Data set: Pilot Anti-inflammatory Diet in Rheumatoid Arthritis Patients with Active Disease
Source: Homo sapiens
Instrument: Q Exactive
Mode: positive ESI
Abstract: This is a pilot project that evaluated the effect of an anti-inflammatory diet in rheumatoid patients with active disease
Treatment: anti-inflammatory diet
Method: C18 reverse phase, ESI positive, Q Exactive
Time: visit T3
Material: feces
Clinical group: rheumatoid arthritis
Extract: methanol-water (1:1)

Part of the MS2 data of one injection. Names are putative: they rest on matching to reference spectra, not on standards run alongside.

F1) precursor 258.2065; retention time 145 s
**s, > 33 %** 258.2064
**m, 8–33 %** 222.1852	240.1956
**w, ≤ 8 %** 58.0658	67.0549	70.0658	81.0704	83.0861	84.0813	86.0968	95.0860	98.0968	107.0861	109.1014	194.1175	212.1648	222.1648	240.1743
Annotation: C14H28NO3+; most likely C14H27NO3 as [M+H]+. No structure assigned. Estimated probability 0.92.
Structure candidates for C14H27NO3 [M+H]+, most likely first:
- CC1NC(CCCCCCCC(=O)O)CCC1O, p=0.21
- not listed, p=0.79
Peak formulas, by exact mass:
- 258.2064 = precursor
- 240.1956 = C14H26NO2+ (loss of H2O)
- 222.1852 = C14H24NO+ (loss of 2 H2O)
- 109.1014 = C8H13+ (loss of C6H15NO3)
- 98.0968 = C6H12N+ (loss of C8H16O3)
- 95.0860 = C7H11+ (loss of C7H17NO3)
- 81.0704 = C6H9+ (loss of C8H19NO3)
- 70.0658 = C4H8N+ (loss of C10H20O3)

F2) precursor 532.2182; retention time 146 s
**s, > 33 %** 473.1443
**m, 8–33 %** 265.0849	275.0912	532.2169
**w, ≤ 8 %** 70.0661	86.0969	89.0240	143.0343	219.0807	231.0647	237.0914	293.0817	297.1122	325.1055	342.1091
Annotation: Unknown.

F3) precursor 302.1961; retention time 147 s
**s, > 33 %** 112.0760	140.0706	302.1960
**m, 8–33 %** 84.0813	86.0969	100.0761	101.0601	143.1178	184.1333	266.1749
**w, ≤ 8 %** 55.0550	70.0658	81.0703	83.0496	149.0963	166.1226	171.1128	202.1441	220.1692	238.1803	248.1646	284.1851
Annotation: C15H28NO5+; most likely C15H27NO5 as [M+H]+. No structure assigned. Estimated probability 0.90.
Peak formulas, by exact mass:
- 302.1960 = precursor
- 266.1749 = C15H24NO3+ (loss of 2 H2O)
- 248.1646 = C15H22NO2+ (loss of 3 H2O)
- 238.1803 = C14H24NO2+ (loss of CH2O2 + H2O)
- 220.1692 = C14H22NO+ (loss of CH6O4)
- 202.1441 = C10H20NO3+ (loss of C5H8O2)
- 184.1333 = C10H18NO2+ (loss of C5H10O3)
- 166.1226 = C10H16NO+ (loss of C5H12O4)
- 149.0963 = C10H13O+ (loss of C5H15NO4)
- 140.0706 = C7H10NO2+ (loss of C8H18O3)
- 112.0760 = C6H10NO+ (loss of C9H18O4)
- 101.0601 = C5H9O2+
- 100.0761 = C5H10NO+
- 86.0969 = C5H12N+
- 84.0813 = C5H10N+
- 83.0496 = C5H7O+
- 81.0703 = C6H9+
- 70.0658 = C4H8N+
- 55.0550 = C4H7+

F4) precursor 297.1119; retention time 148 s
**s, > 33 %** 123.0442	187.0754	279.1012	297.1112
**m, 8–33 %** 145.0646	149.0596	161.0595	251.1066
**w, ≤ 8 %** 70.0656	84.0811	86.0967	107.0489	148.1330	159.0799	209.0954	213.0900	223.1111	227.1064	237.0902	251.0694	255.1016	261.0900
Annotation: The ion is C18H17O4+. Estimated probability 1.00.
Peak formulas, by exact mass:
- 297.1112 = precursor
- 279.1012 = C18H15O3+ (loss of H2O)
- 255.1016 = C16H15O3+ (loss of C2H2O)
- 251.1066 = C17H15O2+ (loss of CH2O2)
- 227.1064 = C15H15O2+ (loss of C3H2O2)
- 187.0754 = C12H11O2+ (loss of C6H6O2)
- 161.0595 = C10H9O2+ (loss of C8H8O2)
- 159.0799 = C11H11O+ (loss of C7H6O3)
- 149.0596 = C9H9O2+ (loss of C9H8O2)
- 145.0646 = C10H9O+ (loss of C8H8O3)
- 123.0442 = C7H7O2+ (loss of C11H10O2)

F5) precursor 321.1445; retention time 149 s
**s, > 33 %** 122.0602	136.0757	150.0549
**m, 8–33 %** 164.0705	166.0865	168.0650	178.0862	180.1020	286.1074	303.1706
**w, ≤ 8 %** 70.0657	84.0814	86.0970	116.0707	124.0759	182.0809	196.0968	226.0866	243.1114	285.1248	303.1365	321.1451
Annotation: Best ion formula, uncertain: C16H21N2O5+. Estimated probability 0.56.
Structure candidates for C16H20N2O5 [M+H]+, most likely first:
- CC1=C(O)C(=CO)C(CO)=CN1Cc1cnc(C)c(O)c1CO, p=0.07
- Cc1ncc(Cc2nc(C)c(O)c(CO)c2CO)c(CO)c1O, p=0.04
- Cc1ncc(CO)c(Cc2nc(C)c(O)c(CO)c2CO)c1O, p=0.04
- CC1=C(O)C(=CO)C(CO)=CN1Cc1c(CO)cnc(C)c1O, p=0.03
- not listed, p=0.82
Peak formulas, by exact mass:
- 321.1451 = precursor
- 286.1074 = C16H16NO4+ (loss of H2O + NH3)
- 226.0866 = C14H12NO2+ (loss of C2H9NO3)
- 196.0968 = C10H14NO3+ (loss of C6H7NO2)
- 180.1020 = C10H14NO2+ (loss of C6H7NO3)
- 178.0862 = C10H12NO2+ (loss of C6H9NO3)
- 168.0650 = C8H10NO3+ (loss of C8H11NO2)
- 166.0865 = C9H12NO2+ (loss of C7H9NO3)
- 164.0705 = C9H10NO2+ (loss of C7H11NO3)
- 150.0549 = C8H8NO2+ (loss of C8H13NO3)
- 136.0757 = C8H10NO+ (loss of C8H11NO4)
- 122.0602 = C7H8NO+ (loss of C9H13NO4)
- 86.0970 = C5H12N+
- 84.0814 = C5H10N+
- 70.0657 = C4H8N+

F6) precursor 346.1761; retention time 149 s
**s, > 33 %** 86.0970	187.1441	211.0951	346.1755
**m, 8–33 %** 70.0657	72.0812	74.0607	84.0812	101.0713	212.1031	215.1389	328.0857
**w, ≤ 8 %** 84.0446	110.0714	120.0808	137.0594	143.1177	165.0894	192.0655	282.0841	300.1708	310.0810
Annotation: Best ion formula, uncertain: C18H24N3O4+. Estimated probability 0.60.
Peak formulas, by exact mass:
- 346.1755 = precursor
- 300.1708 = C17H22N3O2+ (loss of CH2O2)
- 215.1389 = C10H19N2O3+ (loss of C8H5NO)
- 212.1031 = C9H14N3O3+ (loss of C9H10O)
- 211.0951 = C9H13N3O3+•
- 192.0655 = C10H10NO3+ (loss of C8H14N2O)
- 187.1441 = C9H19N2O2+ (loss of C9H5NO2)
- 143.1177 = C7H15N2O+
- 137.0594 = C8H9O2+
- 120.0808 = C8H10N+
- 110.0714 = C5H8N3+
- 101.0713 = C4H9N2O+
- 86.0970 = C5H12N+
- 84.0812 = C5H10N+
- 84.0446 = C4H6NO+
- 74.0607 = C3H8NO+
- 72.0812 = C4H10N+
- 70.0657 = C4H8N+

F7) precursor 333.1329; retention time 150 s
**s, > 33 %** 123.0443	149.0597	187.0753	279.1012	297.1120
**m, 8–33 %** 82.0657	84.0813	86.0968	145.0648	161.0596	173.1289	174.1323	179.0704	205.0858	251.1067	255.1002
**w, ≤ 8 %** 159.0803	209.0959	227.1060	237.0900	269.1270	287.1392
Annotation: The ion is best explained as C18H21O6+.
Peak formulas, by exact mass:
- 297.1120 = C18H17O4+ (loss of 2 H2O)
- 279.1012 = C18H15O3+ (loss of 3 H2O)
- 251.1067 = C17H15O2+ (loss of CH6O4)
- 205.0858 = C12H13O3+ (loss of C6H8O3)
- 187.0753 = C12H11O2+ (loss of C6H10O4)
- 179.0704 = C10H11O3+ (loss of C8H10O3)
- 161.0596 = C10H9O2+ (loss of C8H12O4)
- 159.0803 = C11H11O+ (loss of C7H10O5)
- 149.0597 = C9H9O2+ (loss of C9H12O4)
- 145.0648 = C10H9O+ (loss of C8H12O5)
- 123.0443 = C7H7O2+

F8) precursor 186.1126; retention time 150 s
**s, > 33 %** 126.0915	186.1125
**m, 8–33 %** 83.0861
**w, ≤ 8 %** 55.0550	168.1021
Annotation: The ion is C9H16NO3+. Estimated probability 0.99.
Peak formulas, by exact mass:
- 186.1125 = precursor
- 126.0915 = C7H12NO+ (loss of C2H4O2)
- 83.0861 = C6H11+ (loss of C3H5NO3)

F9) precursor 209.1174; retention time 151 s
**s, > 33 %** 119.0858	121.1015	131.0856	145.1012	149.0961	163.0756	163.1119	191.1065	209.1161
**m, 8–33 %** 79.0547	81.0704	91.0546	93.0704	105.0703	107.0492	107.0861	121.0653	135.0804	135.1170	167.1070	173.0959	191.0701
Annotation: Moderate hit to 2-Methyl-3-methoxy-4-phenylbutyric acid, COC(Cc1ccccc1)C(C)C(=O)O; C12H16O3 as [M+H]+. The formula is firmer than the structure.
Peak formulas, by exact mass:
- 209.1161 = precursor
- 191.1065 = C12H15O2+ (loss of H2O)
- 173.0959 = C12H13O+ (loss of 2 H2O)
- 167.1070 = C10H15O2+ (loss of C2H2O)
- 163.1119 = C11H15O+ (loss of CH2O2)
- 163.0756 = C10H11O2+ (loss of C2H6O)
- 149.0961 = C10H13O+ (loss of C2H4O2)
- 145.1012 = C11H13+ (loss of CH2O2 + H2O)
- 135.1170 = C10H15+ (loss of C2H2O3)
- 131.0856 = C10H11+ (loss of C2H6O3)
- 121.1015 = C9H13+ (loss of C3H4O3)
- 119.0858 = C9H11+ (loss of C3H6O3)
- 107.0861 = C8H11+ (loss of C4H6O3)
- 107.0492 = C7H7O+ (loss of C5H10O2)
- 105.0703 = C8H9+ (loss of C4H8O3)
- 93.0704 = C7H9+ (loss of C5H8O3)
- 91.0546 = C7H7+ (loss of C5H10O3)
- 81.0704 = C6H9+ (loss of C6H8O3)
- 79.0547 = C6H7+ (loss of C6H10O3)

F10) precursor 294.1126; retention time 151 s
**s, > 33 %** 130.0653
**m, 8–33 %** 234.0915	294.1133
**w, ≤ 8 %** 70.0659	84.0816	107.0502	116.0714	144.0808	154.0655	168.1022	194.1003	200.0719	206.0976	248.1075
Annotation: C18H16NO3+; most likely C18H15NO3 as [M+H]+. No structure assigned. Estimated probability 0.90.
Peak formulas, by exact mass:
- 294.1133 = precursor
- 248.1075 = C17H14NO+ (loss of CH2O2)
- 234.0915 = C16H12NO+ (loss of C2H4O2)
- 206.0976 = C15H12N+ (loss of C3H4O3)
- 200.0719 = C12H10NO2+ (loss of C6H6O)
- 130.0653 = C9H8N+ (loss of C9H8O3)
- 107.0502 = C7H7O+ (loss of C11H9NO2)

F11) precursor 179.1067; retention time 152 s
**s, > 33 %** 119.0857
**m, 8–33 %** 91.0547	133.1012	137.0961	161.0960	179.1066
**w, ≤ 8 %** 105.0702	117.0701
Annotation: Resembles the [M+H-H2O]+ spectrum of 3-hydroxy-4,6-nonadienoic acid (CCC=CC=CC(O)CC(=O)O, m/z 153.0910); the precursor differs by +C2H2. Ion formula C11H15O2+. Suggests C2H2 more (two carbons and a double bond). The scaffold is a hypothesis.
Peak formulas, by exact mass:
- 179.1066 = precursor
- 161.0960 = C11H13O+ (loss of H2O)
- 137.0961 = C9H13O+ (loss of C2H2O)
- 133.1012 = C10H13+ (loss of CH2O2)
- 119.0857 = C9H11+ (loss of C2H4O2)
- 117.0701 = C9H9+ (loss of C2H6O2)
- 105.0702 = C8H9+ (loss of C3H6O2)
- 91.0547 = C7H7+ (loss of C4H8O2)

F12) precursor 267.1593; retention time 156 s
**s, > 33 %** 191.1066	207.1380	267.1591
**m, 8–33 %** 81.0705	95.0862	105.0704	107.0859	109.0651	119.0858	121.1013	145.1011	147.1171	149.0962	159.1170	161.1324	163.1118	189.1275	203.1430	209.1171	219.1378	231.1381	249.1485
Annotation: The ion is C15H23O4+. Estimated probability 1.00.
Peak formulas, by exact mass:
- 267.1591 = precursor
- 249.1485 = C15H21O3+ (loss of H2O)
- 231.1381 = C15H19O2+ (loss of 2 H2O)
- 219.1378 = C14H19O2+ (loss of CH4O2)
- 209.1171 = C12H17O3+ (loss of C3H6O)
- 207.1380 = C13H19O2+ (loss of C2H4O2)
- 203.1430 = C14H19O+ (loss of CH2O2 + H2O)
- 191.1066 = C12H15O2+ (loss of C3H8O2)
- 189.1275 = C13H17O+ (loss of C2H6O3)
- 163.1118 = C11H15O+ (loss of C4H8O3)
- 161.1324 = C12H17+ (loss of C3H6O4)
- 159.1170 = C12H15+ (loss of C3H8O4)
- 149.0962 = C10H13O+ (loss of C5H10O3)
- 147.1171 = C11H15+ (loss of C4H8O4)
- 145.1011 = C11H13+ (loss of C4H10O4)
- 121.1013 = C9H13+ (loss of C6H10O4)
- 119.0858 = C9H11+ (loss of C6H12O4)
- 109.0651 = C7H9O+ (loss of C8H14O3)
- 107.0859 = C8H11+ (loss of C7H12O4)
- 105.0704 = C8H9+ (loss of C7H14O4)
- 95.0862 = C7H11+ (loss of C8H12O4)
- 81.0705 = C6H9+ (loss of C9H14O4)

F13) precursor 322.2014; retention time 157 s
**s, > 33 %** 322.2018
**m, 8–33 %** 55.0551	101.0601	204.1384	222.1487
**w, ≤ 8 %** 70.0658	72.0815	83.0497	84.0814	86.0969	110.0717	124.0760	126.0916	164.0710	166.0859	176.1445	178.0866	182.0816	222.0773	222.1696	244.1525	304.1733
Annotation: The ion is C18H28NO4+. Estimated probability 0.98.
Peak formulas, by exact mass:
- 322.2018 = precursor
- 222.1696 = C10H24NO4+ (loss of C8H4)
- 222.1487 = C13H20NO2+ (loss of C5H8O2)
- 222.0773 = C11H12NO4+ (loss of C7H16)
- 204.1384 = C13H18NO+ (loss of C5H10O3)
- 182.0816 = C9H12NO3+ (loss of C9H16O)
- 178.0866 = C10H12NO2+ (loss of C8H16O2)
- 176.1445 = C12H18N+ (loss of C6H10O4)
- 166.0859 = C9H12NO2+ (loss of C9H16O2)
- 164.0710 = C9H10NO2+ (loss of C9H18O2)
- 126.0916 = C7H12NO+ (loss of C11H16O3)
- 124.0760 = C7H10NO+ (loss of C11H18O3)
- 101.0601 = C5H9O2+
- 86.0969 = C5H12N+
- 84.0814 = C5H10N+
- 83.0497 = C5H7O+
- 72.0815 = C4H10N+
- 70.0658 = C4H8N+
- 55.0551 = C4H7+

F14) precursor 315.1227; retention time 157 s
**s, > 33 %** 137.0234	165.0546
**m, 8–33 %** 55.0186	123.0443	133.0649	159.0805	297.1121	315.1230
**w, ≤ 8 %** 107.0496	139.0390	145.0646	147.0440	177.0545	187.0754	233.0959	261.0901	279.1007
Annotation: The ion is C18H19O5+. Estimated probability 0.99.
Peak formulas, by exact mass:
- 315.1230 = precursor
- 297.1121 = C18H17O4+ (loss of H2O)
- 187.0754 = C12H11O2+ (loss of C6H8O3)
- 165.0546 = C9H9O3+ (loss of C9H10O2)
- 159.0805 = C11H11O+ (loss of C7H8O4)
- 147.0440 = C9H7O2+ (loss of C9H12O3)
- 145.0646 = C10H9O+ (loss of C8H10O4)
- 137.0234 = C7H5O3+ (loss of C11H14O2)
- 133.0649 = C9H9O+ (loss of C9H10O4)
- 123.0443 = C7H7O2+ (loss of C11H12O3)
- 55.0186 = C3H3O+

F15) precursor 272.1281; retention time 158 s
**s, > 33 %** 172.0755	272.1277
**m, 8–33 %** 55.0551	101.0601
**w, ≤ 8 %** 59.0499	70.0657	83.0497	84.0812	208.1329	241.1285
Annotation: The ion is C16H18NO3+. Estimated probability 1.00.
Peak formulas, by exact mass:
- 272.1277 = precursor
- 172.0755 = C11H10NO+ (loss of C5H8O2)
- 101.0601 = C5H9O2+ (loss of C11H9NO)
- 84.0812 = C5H10N+ (loss of C11H8O3)
- 83.0497 = C5H7O+ (loss of C11H11NO2)
- 55.0551 = C4H7+

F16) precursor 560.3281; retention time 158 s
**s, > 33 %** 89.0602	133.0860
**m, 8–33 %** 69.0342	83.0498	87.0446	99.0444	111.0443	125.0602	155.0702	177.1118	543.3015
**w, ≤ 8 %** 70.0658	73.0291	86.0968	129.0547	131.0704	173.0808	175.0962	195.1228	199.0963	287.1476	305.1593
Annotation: C24H50NO13+; most likely C24H46O13 as [M+NH4]+. No structure assigned. Estimated probability 0.98.
Peak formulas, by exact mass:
- 543.3015 = C24H47O13+ (loss of NH3)
- 305.1593 = C14H25O7+
- 199.0963 = C10H15O4+
- 195.1228 = C8H19O5+
- 177.1118 = C8H17O4+
- 175.0962 = C8H15O4+
- 173.0808 = C8H13O4+
- 155.0702 = C8H11O3+
- 133.0860 = C6H13O3+
- 131.0704 = C6H11O3+
- 129.0547 = C6H9O3+
- 125.0602 = C7H9O2+
- 111.0443 = C6H7O2+
- 99.0444 = C5H7O2+
- 89.0602 = C4H9O2+
- 87.0446 = C4H7O2+
- 83.0498 = C5H7O+
- 73.0291 = C3H5O2+
- 69.0342 = C4H5O+

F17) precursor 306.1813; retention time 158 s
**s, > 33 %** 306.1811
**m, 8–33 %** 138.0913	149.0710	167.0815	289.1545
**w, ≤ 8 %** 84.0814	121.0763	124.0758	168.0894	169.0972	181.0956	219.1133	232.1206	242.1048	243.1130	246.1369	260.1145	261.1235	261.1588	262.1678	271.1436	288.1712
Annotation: Best ion formula, uncertain: C16H24N3O3+. Estimated probability 0.86.
Peak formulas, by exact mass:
- 306.1811 = precursor
- 289.1545 = C16H21N2O3+ (loss of NH3)
- 288.1712 = C16H22N3O2+ (loss of H2O)
- 261.1235 = C14H17N2O3+ (loss of C2H7N)
- 243.1130 = C14H15N2O2+ (loss of C2H9NO)
- 232.1206 = C13H16N2O2+•
- 219.1133 = C12H15N2O2+ (loss of C4H9NO)
- 169.0972 = C8H13N2O2+ (loss of C8H11NO)
- 167.0815 = C8H11N2O2+ (loss of C8H13NO)
- 149.0710 = C8H9N2O+ (loss of C8H15NO2)
- 138.0913 = C8H12NO+ (loss of C8H12N2O2)
- 124.0758 = C7H10NO+ (loss of C9H14N2O2)
- 121.0763 = C7H9N2+ (loss of C9H15NO3)
- 84.0814 = C5H10N+

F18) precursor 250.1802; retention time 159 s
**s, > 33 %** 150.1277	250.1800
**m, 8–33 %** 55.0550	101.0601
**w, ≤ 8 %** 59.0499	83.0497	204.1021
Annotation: The ion is C15H24NO2+. Estimated probability 1.00.
Peak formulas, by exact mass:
- 250.1800 = precursor
- 150.1277 = C10H16N+ (loss of C5H8O2)
- 101.0601 = C5H9O2+ (loss of C10H15N)
- 83.0497 = C5H7O+ (loss of C10H17NO)
- 55.0550 = C4H7+ (loss of C11H17NO2)

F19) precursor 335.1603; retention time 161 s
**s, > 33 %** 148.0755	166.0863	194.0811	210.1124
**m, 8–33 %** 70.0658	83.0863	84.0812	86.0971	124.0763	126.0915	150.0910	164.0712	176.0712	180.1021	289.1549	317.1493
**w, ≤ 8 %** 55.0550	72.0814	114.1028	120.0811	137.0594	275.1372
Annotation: C17H23N2O5+; most likely C17H22N2O5 as [M+H]+. No structure assigned. Estimated probability 0.70.
Peak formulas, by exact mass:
- 317.1493 = C17H21N2O4+ (loss of H2O)
- 289.1549 = C16H21N2O3+ (loss of CH2O2)
- 210.1124 = C11H16NO3+ (loss of C6H7NO2)
- 194.0811 = C10H12NO3+ (loss of C7H11NO2)
- 180.1021 = C10H14NO2+ (loss of C7H9NO3)
- 176.0712 = C10H10NO2+ (loss of C7H13NO3)
- 166.0863 = C9H12NO2+ (loss of C8H11NO3)
- 164.0712 = C9H10NO2+ (loss of C8H13NO3)
- 150.0910 = C9H12NO+ (loss of C8H11NO4)
- 148.0755 = C9H10NO+ (loss of C8H13NO4)
- 137.0594 = C8H9O2+ (loss of C9H14N2O3)
- 126.0915 = C7H12NO+
- 124.0763 = C7H10NO+
- 120.0811 = C8H10N+
- 86.0971 = C5H12N+
- 84.0812 = C5H10N+
- 83.0863 = C6H11+
- 72.0814 = C4H10N+
- 70.0658 = C4H8N+
- 55.0550 = C4H7+

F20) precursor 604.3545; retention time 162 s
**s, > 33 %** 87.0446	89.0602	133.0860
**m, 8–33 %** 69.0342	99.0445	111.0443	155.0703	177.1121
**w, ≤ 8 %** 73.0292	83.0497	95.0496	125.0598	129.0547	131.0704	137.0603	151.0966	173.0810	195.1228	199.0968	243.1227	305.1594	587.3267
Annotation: C26H54NO14+; most likely C26H50O14 as [M+NH4]+. No structure assigned. Estimated probability 0.97.
Peak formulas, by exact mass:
- 587.3267 = C26H51O14+ (loss of NH3)
- 177.1121 = C8H17O4+
- 173.0810 = C8H13O4+
- 155.0703 = C8H11O3+
- 137.0603 = C8H9O2+
- 133.0860 = C6H13O3+
- 131.0704 = C6H11O3+
- 125.0598 = C7H9O2+
- 111.0443 = C6H7O2+
- 99.0445 = C5H7O2+
- 89.0602 = C4H9O2+
- 87.0446 = C4H7O2+
- 83.0497 = C5H7O+
- 73.0292 = C3H5O2+
- 69.0342 = C4H5O+

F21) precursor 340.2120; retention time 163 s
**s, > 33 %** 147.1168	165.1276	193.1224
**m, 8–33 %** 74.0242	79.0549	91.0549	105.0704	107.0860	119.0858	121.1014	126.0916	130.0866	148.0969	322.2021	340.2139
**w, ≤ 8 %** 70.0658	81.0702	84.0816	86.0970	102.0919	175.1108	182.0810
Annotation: The ion is C18H30NO5+. Estimated probability 0.99.
Peak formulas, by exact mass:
- 340.2139 = precursor
- 322.2021 = C18H28NO4+ (loss of H2O)
- 193.1224 = C12H17O2+ (loss of C6H13NO3)
- 182.0810 = C9H12NO3+ (loss of C9H18O2)
- 165.1276 = C11H17O+ (loss of C7H13NO4)
- 148.0969 = C6H14NO3+ (loss of C12H16O2)
- 147.1168 = C11H15+ (loss of C7H15NO5)
- 130.0866 = C6H12NO2+
- 126.0916 = C7H12NO+
- 121.1014 = C9H13+
- 119.0858 = C9H11+
- 107.0860 = C8H11+
- 105.0704 = C8H9+
- 102.0919 = C5H12NO+
- 91.0549 = C7H7+
- 86.0970 = C5H12N+
- 84.0816 = C5H10N+
- 81.0702 = C6H9+
- 79.0549 = C6H7+
- 74.0242 = C2H4NO2+
- 70.0658 = C4H8N+

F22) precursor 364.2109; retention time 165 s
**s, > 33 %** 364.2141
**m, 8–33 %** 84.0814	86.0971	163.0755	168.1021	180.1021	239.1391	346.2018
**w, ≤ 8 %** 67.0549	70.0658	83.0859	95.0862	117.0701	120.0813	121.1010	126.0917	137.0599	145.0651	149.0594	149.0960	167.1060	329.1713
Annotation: The ion is C20H30NO5+. Estimated probability 0.93.
Peak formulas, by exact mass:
- 364.2141 = precursor
- 346.2018 = C20H28NO4+ (loss of H2O)
- 180.1021 = C10H14NO2+ (loss of C10H16O3)
- 168.1021 = C9H14NO2+ (loss of C11H16O3)
- 167.1060 = C10H15O2+ (loss of C10H15NO3)
- 163.0755 = C10H11O2+
- 149.0960 = C10H13O+
- 149.0594 = C9H9O2+
- 145.0651 = C10H9O+
- 137.0599 = C8H9O2+
- 126.0917 = C7H12NO+
- 121.1010 = C9H13+
- 120.0813 = C8H10N+
- 117.0701 = C9H9+
- 95.0862 = C7H11+
- 86.0971 = C5H12N+
- 84.0814 = C5H10N+
- 83.0859 = C6H11+
- 70.0658 = C4H8N+
- 67.0549 = C5H7+

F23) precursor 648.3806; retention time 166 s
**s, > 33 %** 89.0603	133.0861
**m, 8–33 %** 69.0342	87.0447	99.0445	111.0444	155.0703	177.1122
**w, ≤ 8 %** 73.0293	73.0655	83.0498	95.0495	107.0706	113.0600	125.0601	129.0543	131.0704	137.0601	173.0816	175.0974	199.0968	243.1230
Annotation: C28H58NO15+; most likely C28H54O15 as [M+NH4]+. No structure assigned. Estimated probability 0.97.
Structure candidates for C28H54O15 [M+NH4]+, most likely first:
- OCCOCCOCCOCCOCCOCCOC1COC2C(OCCOCCOCCOCCOCCO)COC12 (in silico), p=0.14
- not listed, p=0.86
Peak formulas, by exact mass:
- 177.1122 = C8H17O4+
- 173.0816 = C8H13O4+
- 155.0703 = C8H11O3+
- 137.0601 = C8H9O2+
- 133.0861 = C6H13O3+
- 131.0704 = C6H11O3+
- 125.0601 = C7H9O2+
- 111.0444 = C6H7O2+
- 99.0445 = C5H7O2+
- 89.0603 = C4H9O2+
- 87.0447 = C4H7O2+
- 83.0498 = C5H7O+
- 73.0293 = C3H5O2+
- 69.0342 = C4H5O+

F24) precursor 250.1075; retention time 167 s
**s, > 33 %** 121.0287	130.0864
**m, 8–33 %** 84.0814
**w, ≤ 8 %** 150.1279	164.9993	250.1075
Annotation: The ion is C13H16NO4+. Estimated probability 1.00.
Peak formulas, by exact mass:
- 250.1075 = precursor
- 130.0864 = C6H12NO2+ (loss of C7H4O2)
- 121.0287 = C7H5O2+ (loss of C6H11NO2)
- 84.0814 = C5H10N+ (loss of C8H6O4)

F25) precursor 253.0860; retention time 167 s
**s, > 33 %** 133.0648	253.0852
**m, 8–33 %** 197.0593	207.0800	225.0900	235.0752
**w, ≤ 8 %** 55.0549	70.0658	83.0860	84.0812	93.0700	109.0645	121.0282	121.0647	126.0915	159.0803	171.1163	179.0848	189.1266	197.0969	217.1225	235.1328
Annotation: The ion is C16H13O3+. Estimated probability 1.00.
Peak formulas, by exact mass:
- 253.0852 = precursor
- 235.0752 = C16H11O2+ (loss of H2O)
- 207.0800 = C15H11O+ (loss of CH2O2)
- 197.0969 = C14H13O+ (loss of C2O2)
- 197.0593 = C13H9O2+ (loss of C3H4O)
- 133.0648 = C9H9O+ (loss of C7H4O2)
- 121.0647 = C8H9O+ (loss of C8H4O2)
- 121.0282 = C7H5O2+ (loss of C9H8O)
- 55.0549 = C4H7+ (loss of C12H6O3)
